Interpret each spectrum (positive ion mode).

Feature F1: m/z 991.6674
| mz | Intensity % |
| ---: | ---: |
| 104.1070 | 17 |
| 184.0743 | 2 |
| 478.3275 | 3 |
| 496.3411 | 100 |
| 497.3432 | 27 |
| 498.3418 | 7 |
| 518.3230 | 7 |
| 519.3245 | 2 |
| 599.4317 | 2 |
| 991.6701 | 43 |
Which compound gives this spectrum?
Ion formula C48H101N2O14P2+; adduct and structure open. Estimated probability 0.97. Elutes at 389 s.
Peak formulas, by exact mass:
- m/z 104.1070 C5H14NO+
- m/z 496.3411 C24H51NO7P+
- m/z 991.6701 C48H101N2O14P2+ precursor

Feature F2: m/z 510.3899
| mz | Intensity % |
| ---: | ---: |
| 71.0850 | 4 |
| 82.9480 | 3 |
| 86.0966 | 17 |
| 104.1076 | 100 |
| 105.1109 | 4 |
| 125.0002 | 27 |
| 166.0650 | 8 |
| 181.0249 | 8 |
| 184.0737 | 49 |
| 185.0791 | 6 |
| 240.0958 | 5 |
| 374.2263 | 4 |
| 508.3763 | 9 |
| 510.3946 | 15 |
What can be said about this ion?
LPC O-18:0, C26H56NO6P, [M+H]+ (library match). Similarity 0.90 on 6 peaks. Elutes at 436 s.
Peak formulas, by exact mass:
- m/z 71.0850 C5H11+
- m/z 86.0966 C5H12N+
- m/z 104.1076 C5H14NO+
- m/z 125.0002 C2H6O4P+
- m/z 510.3946 C26H57NO6P+ precursor

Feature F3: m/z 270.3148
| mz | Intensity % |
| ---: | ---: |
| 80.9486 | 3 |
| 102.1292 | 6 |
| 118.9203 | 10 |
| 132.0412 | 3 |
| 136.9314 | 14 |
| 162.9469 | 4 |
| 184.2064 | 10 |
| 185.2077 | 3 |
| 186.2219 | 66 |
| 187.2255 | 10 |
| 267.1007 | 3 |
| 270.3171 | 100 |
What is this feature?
Ion formula C18H40N+; adduct and structure open. Class: Organonitrogen compounds. Estimated probability 0.98. Elutes at 370 s.
Peak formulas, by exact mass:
- m/z 184.2064 C12H26N+ (C6H14 lost)
- m/z 186.2219 C12H28N+ (C6H12 lost)
- m/z 270.3171 C18H40N+ precursor

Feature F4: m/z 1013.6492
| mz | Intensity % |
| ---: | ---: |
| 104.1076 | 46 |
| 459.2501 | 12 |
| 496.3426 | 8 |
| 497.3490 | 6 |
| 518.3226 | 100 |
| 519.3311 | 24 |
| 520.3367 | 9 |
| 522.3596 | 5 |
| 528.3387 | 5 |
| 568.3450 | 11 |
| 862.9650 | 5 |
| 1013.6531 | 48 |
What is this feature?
Ion formula C48H100N2NaO14P2+; adduct and structure open. Class: Glycerophospholipids. Estimated probability 0.99. Elutes at 390 s.
Peak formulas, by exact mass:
- m/z 104.1076 C5H14NO+
- m/z 1013.6531 C48H100N2NaO14P2+ precursor

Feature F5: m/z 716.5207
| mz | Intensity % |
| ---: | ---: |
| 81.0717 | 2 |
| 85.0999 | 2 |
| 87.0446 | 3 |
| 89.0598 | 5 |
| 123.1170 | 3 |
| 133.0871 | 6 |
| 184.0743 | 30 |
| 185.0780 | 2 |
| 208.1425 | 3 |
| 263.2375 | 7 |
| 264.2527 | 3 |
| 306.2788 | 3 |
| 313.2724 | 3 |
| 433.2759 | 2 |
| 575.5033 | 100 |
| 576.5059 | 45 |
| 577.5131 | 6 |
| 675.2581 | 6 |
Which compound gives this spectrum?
Ion formula C39H75NO8P+; adduct and structure open. Estimated probability 1.00. Elutes at 529 s.
Peak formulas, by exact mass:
- m/z 263.2375 C18H31O+
- m/z 575.5033 C37H67O4+

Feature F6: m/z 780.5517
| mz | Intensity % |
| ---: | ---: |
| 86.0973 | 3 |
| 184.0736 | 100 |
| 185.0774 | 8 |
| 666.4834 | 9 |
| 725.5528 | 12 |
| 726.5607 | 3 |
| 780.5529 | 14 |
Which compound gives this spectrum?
phosphatidylcholine; PC 36:5; C44H78NO8P; [M+H]+. Elutes at 495 s.
Peak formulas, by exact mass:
- m/z 725.5528 C42H78O7P+ (C2HNO lost)
- m/z 780.5529 C44H79NO8P+ precursor

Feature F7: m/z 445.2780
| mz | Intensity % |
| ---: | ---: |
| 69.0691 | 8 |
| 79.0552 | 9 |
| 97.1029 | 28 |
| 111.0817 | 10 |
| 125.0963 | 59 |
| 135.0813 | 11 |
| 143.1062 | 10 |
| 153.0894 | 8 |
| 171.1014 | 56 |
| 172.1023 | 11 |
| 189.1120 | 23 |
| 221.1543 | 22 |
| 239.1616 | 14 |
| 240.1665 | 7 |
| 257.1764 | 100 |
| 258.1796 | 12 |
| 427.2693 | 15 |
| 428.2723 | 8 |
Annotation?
Likely formula C23H40O8 ([M+H]+, ion C23H41O8+). Estimated probability 0.99. Elutes at 360 s.
Peak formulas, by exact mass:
- m/z 79.0552 C6H7+
- m/z 111.0817 C7H11O+
- m/z 125.0963 C8H13O+
- m/z 135.0813 C9H11O+
- m/z 143.1062 C8H15O2+
- m/z 171.1014 C9H15O3+
- m/z 189.1120 C9H17O4+
- m/z 221.1543 C14H21O2+
- m/z 257.1764 C14H25O4+
- m/z 427.2693 C23H39O7+ (H2O lost)
Structure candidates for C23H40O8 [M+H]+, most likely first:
- 14% CC(C)(COC(=O)CCCCCCCC(=O)O)COC(=O)CCCCCCCC(=O)O (in silico)
- 4% O=C(O)CCCCCCCC(=O)OCCCCCOC(=O)CCCCCCCC(=O)O (in silico)
- 82% none of these

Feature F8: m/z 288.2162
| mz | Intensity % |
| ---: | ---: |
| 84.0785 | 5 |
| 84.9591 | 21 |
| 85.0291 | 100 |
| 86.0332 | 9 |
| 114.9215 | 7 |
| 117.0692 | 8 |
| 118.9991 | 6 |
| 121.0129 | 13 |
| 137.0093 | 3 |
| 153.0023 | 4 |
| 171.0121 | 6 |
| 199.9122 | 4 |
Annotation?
Ion formula C15H30NO4+; adduct and structure open. Class: Fatty Acyls. Estimated probability 0.99. Elutes at 251 s.
Peak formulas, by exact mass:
- m/z 85.0291 C4H5O2+

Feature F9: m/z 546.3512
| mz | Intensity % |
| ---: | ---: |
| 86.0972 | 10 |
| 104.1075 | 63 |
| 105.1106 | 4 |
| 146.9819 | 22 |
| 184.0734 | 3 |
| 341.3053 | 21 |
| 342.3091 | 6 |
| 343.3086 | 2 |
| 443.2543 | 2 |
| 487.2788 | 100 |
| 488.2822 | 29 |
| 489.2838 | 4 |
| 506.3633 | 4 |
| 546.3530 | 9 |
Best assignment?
[M+Na]+ of LPC 18:0, C26H54NO7P; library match, given at the level the spectrum supports. Belongs to lysophosphatidylcholine. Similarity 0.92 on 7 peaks. Elutes at 424 s.
Peak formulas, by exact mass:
- m/z 86.0972 C5H12N+
- m/z 104.1075 C5H14NO+
- m/z 146.9819 C2H5NaO4P+
- m/z 341.3053 C21H41O3+
- m/z 487.2788 C23H45NaO7P+ (C3H9N lost)
- m/z 546.3530 C26H54NNaO7P+ precursor

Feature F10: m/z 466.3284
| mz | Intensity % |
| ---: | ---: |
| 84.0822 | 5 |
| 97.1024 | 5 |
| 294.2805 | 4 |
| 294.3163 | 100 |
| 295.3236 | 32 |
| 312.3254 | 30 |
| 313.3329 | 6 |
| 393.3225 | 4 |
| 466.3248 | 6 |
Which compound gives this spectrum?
Likely formula C23H48NO6P ([M+H]+, ion C23H49NO6P+). Class: Glycerophospholipids. Estimated probability 0.97. Elutes at 432 s.
Peak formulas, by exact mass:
- m/z 97.1024 C7H13+
- m/z 294.2805 C19H36NO+
- m/z 294.3163 C20H40N+
Structure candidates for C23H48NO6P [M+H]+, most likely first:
- 9% CCCCCCCCC=CCCCCCCCCNCCOP(=O)(O)OCC(O)CO (in silico)
- 91% none of these

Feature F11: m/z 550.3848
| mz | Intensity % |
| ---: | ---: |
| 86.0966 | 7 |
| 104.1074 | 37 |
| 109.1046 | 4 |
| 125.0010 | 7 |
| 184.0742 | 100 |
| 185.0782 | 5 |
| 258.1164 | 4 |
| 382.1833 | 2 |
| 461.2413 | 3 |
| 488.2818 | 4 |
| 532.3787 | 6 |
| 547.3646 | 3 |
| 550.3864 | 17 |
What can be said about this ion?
lysophosphatidylcholine; LPC 20:1; C28H56NO7P; [M+H]+. Elutes at 433 s.
Peak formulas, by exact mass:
- m/z 86.0966 C5H12N+
- m/z 104.1074 C5H14NO+
- m/z 125.0010 C2H6O4P+
- m/z 532.3787 C28H55NO6P+ (H2O lost)
- m/z 550.3864 C28H57NO7P+ precursor

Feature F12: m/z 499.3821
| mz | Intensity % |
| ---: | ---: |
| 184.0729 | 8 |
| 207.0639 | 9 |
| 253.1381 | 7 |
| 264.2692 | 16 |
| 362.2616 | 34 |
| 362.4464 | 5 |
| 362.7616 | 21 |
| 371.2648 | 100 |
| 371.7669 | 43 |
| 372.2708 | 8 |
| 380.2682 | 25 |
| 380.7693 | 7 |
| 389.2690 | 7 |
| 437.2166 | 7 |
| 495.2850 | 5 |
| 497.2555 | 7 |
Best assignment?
Not annotated. Elutes at 501 s.

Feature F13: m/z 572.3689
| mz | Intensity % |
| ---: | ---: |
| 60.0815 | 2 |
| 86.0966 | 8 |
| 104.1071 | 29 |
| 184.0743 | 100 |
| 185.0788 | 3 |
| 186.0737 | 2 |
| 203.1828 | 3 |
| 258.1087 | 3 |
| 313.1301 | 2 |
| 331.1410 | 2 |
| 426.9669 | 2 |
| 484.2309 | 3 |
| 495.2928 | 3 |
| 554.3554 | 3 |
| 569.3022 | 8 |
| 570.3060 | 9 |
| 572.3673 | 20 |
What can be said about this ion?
Fragments are those of a lysophosphatidylcholine. Mass fits LPC 22:4, C30H54NO7P, as [M+H]+. Elutes at 403 s.
Peak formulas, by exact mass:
- m/z 86.0966 C5H12N+
- m/z 104.1071 C5H14NO+
- m/z 572.3673 C30H55NO7P+ precursor

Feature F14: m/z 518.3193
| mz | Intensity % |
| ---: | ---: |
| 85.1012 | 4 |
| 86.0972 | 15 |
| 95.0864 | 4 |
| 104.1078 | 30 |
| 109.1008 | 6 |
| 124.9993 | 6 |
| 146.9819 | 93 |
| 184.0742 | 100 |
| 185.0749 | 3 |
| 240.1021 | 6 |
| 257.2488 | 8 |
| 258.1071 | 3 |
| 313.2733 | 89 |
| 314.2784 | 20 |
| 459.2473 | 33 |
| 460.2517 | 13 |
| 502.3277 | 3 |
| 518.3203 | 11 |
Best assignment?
Ion formula C24H50NNaO7P+; adduct and structure open. Estimated probability 1.00. Elutes at 382 s.
Peak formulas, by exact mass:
- m/z 85.1012 C6H13+
- m/z 86.0972 C5H12N+
- m/z 104.1078 C5H14NO+
- m/z 109.1008 C8H13+
- m/z 146.9819 C2H5NaO4P+
- m/z 257.2488 C16H33O2+
- m/z 313.2733 C19H37O3+
- m/z 518.3203 C24H50NNaO7P+ precursor

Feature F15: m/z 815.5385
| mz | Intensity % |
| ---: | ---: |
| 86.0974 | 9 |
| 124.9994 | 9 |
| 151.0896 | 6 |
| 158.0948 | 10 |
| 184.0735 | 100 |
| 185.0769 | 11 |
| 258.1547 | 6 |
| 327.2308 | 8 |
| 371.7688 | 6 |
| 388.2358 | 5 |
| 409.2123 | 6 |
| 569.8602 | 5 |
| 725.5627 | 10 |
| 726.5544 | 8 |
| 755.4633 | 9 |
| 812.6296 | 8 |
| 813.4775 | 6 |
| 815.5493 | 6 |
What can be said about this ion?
Not annotated. Elutes at 508 s.

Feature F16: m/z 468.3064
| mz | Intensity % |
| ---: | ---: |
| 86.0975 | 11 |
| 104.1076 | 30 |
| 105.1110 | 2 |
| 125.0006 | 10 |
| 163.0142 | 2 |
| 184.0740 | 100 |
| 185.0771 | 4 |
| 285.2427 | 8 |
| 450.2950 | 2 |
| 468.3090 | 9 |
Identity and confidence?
Level 3: LPC 14:0 | C22H46NO7P | [M+H]+. Elutes at 353 s.
Peak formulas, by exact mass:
- m/z 86.0975 C5H12N+
- m/z 104.1076 C5H14NO+
- m/z 125.0006 C2H6O4P+
- m/z 285.2427 C17H33O3+
- m/z 468.3090 C22H47NO7P+ precursor

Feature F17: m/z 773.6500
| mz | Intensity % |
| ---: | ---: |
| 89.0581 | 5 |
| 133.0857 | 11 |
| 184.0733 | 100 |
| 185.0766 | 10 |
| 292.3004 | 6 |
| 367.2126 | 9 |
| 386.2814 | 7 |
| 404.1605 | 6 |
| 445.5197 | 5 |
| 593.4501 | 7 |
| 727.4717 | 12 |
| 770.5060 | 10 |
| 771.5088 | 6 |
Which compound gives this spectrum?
SM 39:1;O2, C44H89N2O6P, [M+H]+; sphingomyelin by its class-specific fragments. Elutes at 493 s.
Peak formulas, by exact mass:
- m/z 292.3004 C20H38N+
- m/z 386.2814 C21H41NO3P+

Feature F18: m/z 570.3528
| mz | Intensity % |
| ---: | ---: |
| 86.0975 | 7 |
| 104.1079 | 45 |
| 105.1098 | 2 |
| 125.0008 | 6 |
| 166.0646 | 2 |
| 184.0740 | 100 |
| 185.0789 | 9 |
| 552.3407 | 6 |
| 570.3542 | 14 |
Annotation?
LPC 22:5, C30H52NO7P, [M+H]+; lysophosphatidylcholine by its class-specific fragments. Elutes at 386 s.
Peak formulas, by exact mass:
- m/z 86.0975 C5H12N+
- m/z 104.1079 C5H14NO+
- m/z 125.0008 C2H6O4P+
- m/z 570.3542 C30H53NO7P+ precursor

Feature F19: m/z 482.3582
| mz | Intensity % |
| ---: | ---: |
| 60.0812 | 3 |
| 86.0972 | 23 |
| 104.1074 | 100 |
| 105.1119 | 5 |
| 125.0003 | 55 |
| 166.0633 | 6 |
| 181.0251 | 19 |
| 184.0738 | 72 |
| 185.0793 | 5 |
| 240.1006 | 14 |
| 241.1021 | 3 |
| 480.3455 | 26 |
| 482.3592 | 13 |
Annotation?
C24H52NO6P, [M+H]+: LPC O-16:0 or an isomer (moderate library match). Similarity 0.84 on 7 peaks. Elutes at 398 s.
Peak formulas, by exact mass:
- m/z 86.0972 C5H12N+
- m/z 104.1074 C5H14NO+
- m/z 125.0003 C2H6O4P+
- m/z 166.0633 C5H13NO3P+
- m/z 482.3592 C24H53NO6P+ precursor

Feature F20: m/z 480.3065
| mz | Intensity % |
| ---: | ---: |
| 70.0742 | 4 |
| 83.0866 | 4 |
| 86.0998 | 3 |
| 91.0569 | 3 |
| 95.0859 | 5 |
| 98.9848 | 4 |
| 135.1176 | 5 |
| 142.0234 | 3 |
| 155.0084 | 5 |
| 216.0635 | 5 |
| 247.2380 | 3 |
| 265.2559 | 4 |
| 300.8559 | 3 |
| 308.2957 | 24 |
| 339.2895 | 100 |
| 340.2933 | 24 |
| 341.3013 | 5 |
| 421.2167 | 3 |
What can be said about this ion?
Fragments are those of a lysophosphatidylethanolamine. Mass fits LPE 18:1, C23H46NO7P, as [M+H]+. Elutes at 395 s.
Peak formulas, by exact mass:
- m/z 83.0866 C6H11+
- m/z 95.0859 C7H11+
- m/z 135.1176 C10H15+
- m/z 216.0635 C5H15NO6P+
- m/z 308.2957 C20H38NO+
- m/z 339.2895 C21H39O3+

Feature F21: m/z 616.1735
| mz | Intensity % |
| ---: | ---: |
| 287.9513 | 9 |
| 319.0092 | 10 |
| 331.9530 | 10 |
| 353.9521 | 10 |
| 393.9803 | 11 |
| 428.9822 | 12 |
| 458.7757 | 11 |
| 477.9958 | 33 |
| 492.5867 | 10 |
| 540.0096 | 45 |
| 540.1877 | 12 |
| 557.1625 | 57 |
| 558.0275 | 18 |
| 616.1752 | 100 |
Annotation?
Not annotated. Elutes at 337 s.

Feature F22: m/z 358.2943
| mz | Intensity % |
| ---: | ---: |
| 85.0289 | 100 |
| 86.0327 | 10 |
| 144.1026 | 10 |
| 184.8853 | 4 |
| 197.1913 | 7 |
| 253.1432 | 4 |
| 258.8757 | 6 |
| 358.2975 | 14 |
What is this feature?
Ion formula C20H40NO4+; adduct and structure open. Class: Fatty Acyls. Estimated probability 1.00. Elutes at 348 s.
Peak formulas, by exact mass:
- m/z 85.0289 C4H5O2+
- m/z 144.1026 C7H14NO2+
- m/z 197.1913 C13H25O+
- m/z 358.2975 C20H40NO4+ precursor

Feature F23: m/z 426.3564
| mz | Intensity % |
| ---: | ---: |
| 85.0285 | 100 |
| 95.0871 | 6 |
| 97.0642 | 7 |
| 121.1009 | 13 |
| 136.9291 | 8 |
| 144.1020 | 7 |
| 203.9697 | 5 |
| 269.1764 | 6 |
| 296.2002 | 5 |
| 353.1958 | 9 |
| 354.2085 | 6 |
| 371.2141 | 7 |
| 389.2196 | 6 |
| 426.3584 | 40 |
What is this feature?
Ion formula C25H48NO4+; adduct and structure open. Class: Fatty Acyls. Estimated probability 1.00. Elutes at 424 s.
Peak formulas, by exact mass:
- m/z 85.0285 C4H5O2+
- m/z 97.0642 C6H9O+
- m/z 121.1009 C9H13+
- m/z 144.1020 C7H14NO2+
- m/z 269.1764 C15H25O4+
- m/z 426.3584 C25H48NO4+ precursor

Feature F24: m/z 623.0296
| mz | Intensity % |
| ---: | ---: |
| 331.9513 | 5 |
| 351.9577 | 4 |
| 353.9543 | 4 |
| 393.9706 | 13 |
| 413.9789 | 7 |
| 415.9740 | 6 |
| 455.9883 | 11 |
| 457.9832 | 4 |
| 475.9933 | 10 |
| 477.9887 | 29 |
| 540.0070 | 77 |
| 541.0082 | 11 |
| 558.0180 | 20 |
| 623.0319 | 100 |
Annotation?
No annotation. Elutes at 256 s.

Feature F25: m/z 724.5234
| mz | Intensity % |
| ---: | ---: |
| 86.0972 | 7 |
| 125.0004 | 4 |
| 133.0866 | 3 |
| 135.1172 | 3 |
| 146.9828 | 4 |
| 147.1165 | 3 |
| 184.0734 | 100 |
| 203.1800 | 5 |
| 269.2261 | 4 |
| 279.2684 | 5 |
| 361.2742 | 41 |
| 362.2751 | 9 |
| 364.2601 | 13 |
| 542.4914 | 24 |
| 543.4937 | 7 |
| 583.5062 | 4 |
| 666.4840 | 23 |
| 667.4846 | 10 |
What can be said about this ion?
Ion formula C41H75NO7P+; adduct and structure open. Class: Glycerophospholipids. Estimated probability 0.99. Elutes at 532 s.
Peak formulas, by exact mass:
- m/z 86.0972 C5H12N+
- m/z 203.1800 C15H23+
- m/z 279.2684 C19H35O+
- m/z 361.2742 C23H37O3+

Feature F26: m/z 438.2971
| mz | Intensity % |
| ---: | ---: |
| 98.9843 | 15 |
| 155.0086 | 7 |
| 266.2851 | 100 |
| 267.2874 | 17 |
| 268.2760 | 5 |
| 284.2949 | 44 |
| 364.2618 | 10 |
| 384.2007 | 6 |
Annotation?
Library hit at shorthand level: LPE O-16:1 | C21H44NO6P | [M+H]+. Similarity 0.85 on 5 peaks. Elutes at 395 s.
Peak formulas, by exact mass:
- m/z 98.9843 H4O4P+
- m/z 266.2851 C18H36N+
- m/z 284.2949 C18H38NO+
- m/z 364.2618 C18H39NO4P+ (C3H6O2 lost)

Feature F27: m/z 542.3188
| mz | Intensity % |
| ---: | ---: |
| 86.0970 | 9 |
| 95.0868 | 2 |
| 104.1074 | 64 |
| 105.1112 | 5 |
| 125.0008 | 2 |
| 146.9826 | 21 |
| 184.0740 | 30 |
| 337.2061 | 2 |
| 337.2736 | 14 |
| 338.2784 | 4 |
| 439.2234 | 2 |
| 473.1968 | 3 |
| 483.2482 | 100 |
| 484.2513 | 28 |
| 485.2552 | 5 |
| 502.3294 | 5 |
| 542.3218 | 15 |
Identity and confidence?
Likely formula C26H50NO7P ([M+Na]+, ion C26H50NNaO7P+). Class: Glycerophospholipids. Estimated probability 0.99. Elutes at 375 s.
Peak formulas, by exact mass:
- m/z 86.0970 C5H12N+
- m/z 104.1074 C5H14NO+
- m/z 146.9826 C2H5NaO4P+
- m/z 483.2482 C23H41NaO7P+ (C3H9N lost)
- m/z 542.3218 C26H50NNaO7P+ precursor

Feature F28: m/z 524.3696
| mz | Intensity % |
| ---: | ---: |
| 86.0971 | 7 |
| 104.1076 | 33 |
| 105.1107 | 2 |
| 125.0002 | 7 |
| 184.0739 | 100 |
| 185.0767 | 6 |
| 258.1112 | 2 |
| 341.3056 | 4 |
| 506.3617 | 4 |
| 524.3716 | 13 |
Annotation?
Lipid: LPC 18:0 (C26H54NO7P, [M+H]+). Elutes at 424 s.
Peak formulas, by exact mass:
- m/z 86.0971 C5H12N+
- m/z 104.1076 C5H14NO+
- m/z 125.0002 C2H6O4P+
- m/z 341.3056 C21H41O3+
- m/z 506.3617 C26H53NO6P+ (H2O lost)
- m/z 524.3716 C26H55NO7P+ precursor

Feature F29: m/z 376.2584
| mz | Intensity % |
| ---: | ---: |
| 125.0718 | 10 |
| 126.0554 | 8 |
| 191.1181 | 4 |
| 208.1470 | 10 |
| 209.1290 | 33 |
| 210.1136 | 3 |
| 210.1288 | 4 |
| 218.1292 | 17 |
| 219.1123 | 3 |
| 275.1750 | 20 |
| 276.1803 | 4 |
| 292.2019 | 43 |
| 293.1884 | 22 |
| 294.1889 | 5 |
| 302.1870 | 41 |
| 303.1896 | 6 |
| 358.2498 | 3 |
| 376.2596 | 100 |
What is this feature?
Ion formula C21H34N3O3+; adduct and structure open. Class: Benzene and substituted derivatives. Estimated probability 0.94. Elutes at 335 s.
Peak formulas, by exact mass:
- m/z 125.0718 C6H9N2O+
- m/z 126.0554 C6H8NO2+
- m/z 191.1181 C11H15N2O+
- m/z 208.1470 C13H20O2+•
- m/z 209.1290 C11H17N2O2+
- m/z 210.1136 C11H16NO3+
- m/z 218.1292 C12H16N3O+
- m/z 275.1750 C16H23N2O2+
- m/z 292.2019 C16H26N3O2+ (C5H8O lost)
- m/z 293.1884 C16H25N2O3+ (C5H9N lost)
- m/z 302.1870 C17H24N3O2+ (C4H10O lost)
- m/z 358.2498 C21H32N3O2+ (H2O lost)
- m/z 376.2596 C21H34N3O3+ precursor

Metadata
Sample origin: Homo sapiens
MS platform: maXis
Sample: clinical group: inflammatory bowel disease; material: blood serum
Data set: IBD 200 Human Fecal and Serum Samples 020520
